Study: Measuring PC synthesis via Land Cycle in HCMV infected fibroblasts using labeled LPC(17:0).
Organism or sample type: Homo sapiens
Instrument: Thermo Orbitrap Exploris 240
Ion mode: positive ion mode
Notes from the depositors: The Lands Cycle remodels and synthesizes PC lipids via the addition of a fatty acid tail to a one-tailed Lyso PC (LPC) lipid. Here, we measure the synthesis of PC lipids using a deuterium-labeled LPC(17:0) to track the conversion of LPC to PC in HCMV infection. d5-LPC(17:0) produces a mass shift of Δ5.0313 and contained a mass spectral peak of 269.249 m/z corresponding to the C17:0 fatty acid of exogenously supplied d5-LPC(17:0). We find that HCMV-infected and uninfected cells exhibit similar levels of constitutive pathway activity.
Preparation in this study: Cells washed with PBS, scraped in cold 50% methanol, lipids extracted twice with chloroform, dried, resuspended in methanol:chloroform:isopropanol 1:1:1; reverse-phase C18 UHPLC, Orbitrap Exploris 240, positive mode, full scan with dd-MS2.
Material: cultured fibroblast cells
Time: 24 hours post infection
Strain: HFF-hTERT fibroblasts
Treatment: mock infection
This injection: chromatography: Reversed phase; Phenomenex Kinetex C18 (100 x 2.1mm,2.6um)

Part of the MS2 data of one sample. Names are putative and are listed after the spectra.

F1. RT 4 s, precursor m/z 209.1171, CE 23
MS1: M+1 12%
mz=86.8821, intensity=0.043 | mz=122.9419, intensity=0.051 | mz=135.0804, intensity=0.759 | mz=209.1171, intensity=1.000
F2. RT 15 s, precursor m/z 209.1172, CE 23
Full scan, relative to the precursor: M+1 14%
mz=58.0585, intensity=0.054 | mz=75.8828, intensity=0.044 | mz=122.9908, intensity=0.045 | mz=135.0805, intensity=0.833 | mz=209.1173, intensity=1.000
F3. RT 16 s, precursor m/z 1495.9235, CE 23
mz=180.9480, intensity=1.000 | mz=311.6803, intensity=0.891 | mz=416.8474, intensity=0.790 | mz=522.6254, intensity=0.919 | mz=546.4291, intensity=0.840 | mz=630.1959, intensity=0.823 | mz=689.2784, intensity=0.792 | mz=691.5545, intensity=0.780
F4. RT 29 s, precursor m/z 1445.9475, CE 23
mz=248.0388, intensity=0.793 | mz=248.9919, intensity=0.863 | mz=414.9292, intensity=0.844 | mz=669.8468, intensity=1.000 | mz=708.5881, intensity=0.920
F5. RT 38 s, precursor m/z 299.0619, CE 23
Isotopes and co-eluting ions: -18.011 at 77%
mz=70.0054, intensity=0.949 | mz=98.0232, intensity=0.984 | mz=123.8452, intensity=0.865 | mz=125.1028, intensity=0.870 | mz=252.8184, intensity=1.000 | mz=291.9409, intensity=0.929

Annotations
F1 (209.1171): Ion formula C12H17O3+; adduct and structure open.
Peak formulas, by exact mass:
  135.0804 = C9H11O+ loss of C3H6O2
  209.1171 = C12H17O3+ precursor
F2 (209.1172): Ion formula C12H17O3+; adduct and structure open.
Peak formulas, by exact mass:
  135.0805 = C9H11O+ loss of C3H6O2
  209.1173 = C12H17O3+ precursor
F3 (1495.9235): No confident match or formula.
F4 (1445.9475): No confident match or formula.
F5 (299.0619): No annotation.
